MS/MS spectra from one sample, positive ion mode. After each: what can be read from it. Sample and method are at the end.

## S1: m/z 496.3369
104.1067(0.233) [C5H14NO+] 105.1107(0.039) 124.9984(0.068) [C2H6O4P+]
184.0723(1.000) [C5H15NO4P+] 185.0756(0.087) 313.2740(0.030)
478.3293(0.038) 479.3285(0.033) 496.3393(0.187) [C24H51NO7P+ (precursor)]
Interpretation: Level 3: LPC 16:0 | C24H50NO7P | [M+H]+. Branching and the place of the chain on the backbone are not determined. tR 421 s.

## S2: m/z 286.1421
112.0746(0.035) [C6H10NO+ (piece *C(=O)N1CCCCC1)] 115.0540(0.235) [C9H7+] 116.0578(0.051)
135.0421(0.378) [C8H7O2+] 143.0485(0.310) [C10H7O+] 144.0532(0.039)
151.0970(0.046) 159.0435(0.054) [C10H7O2+] 171.0432(0.177) [C11H7O2+]
173.0578(0.062) [C11H9O2+ (piece *C=CC=Cc1ccc2c(c1)OCO2)] 201.0531(1.000) [C12H9O3+ (piece *C(=O)C=CC=Cc1ccc2c(c1)OCO2)] 202.0570(0.125)
286.1416(0.122) [C17H20NO3+ (precursor)]
Interpretation: C17H19NO3, seen as [M+H]+. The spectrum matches Piperine, O=C(C=CC=Cc1ccc2c(c1)OCO2)N1CCCCC1 (MSI level 2). A positional isomer or stereoisomer could give the same spectrum. (Alkaloids and derivatives). tR 362 s.

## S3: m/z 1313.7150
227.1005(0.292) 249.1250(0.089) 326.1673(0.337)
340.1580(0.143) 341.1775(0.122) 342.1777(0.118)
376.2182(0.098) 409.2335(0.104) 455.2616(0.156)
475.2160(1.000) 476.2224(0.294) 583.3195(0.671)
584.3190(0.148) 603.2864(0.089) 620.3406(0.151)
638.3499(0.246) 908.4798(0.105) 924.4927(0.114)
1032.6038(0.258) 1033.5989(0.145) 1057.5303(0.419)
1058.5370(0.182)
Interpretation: Not annotated. tR 329 s.

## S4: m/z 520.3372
86.0958(0.039) 104.1063(0.187) [C5H14NO+] 124.9993(0.068) [C2H6O4P+]
184.0718(1.000) [C5H15NO4P+] 185.0751(0.077) 337.2720(0.035)
502.3272(0.047) [C26H49NO6P+ (loss of H2O)] 520.3376(0.223) [C26H51NO7P+ (precursor)]
Interpretation: lysophosphatidylcholine; LPC 18:2; C26H50NO7P; [M+H]+. The chain is known only by its carbons and double bonds. tR 408 s.

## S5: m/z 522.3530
86.0961(0.034) 104.1060(0.201) [C5H14NO+] 124.9984(0.068) [C2H6O4P+]
184.0721(1.000) [C5H15NO4P+] 185.0749(0.079) 339.2900(0.047)
504.3442(0.044) [C26H51NO6P+ (loss of H2O)] 522.3504(0.201) [C26H53NO7P+ (precursor)]
Interpretation: Lipid: LPC 18:1 (C26H52NO7P, [M+H]+). Double-bond position and branching are not determined. tR 431 s.

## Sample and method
Source given for the study: food metagenome
MS platform: maXis
Preparation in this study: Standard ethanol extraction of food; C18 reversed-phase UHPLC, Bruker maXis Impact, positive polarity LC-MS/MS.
This injection: method: C18 RP-UHPLC, maXis Impact, positive LC-MS/MS; extract: ethanol; material: Sour_cream
Study: GFOP - Food - Plate13 complex
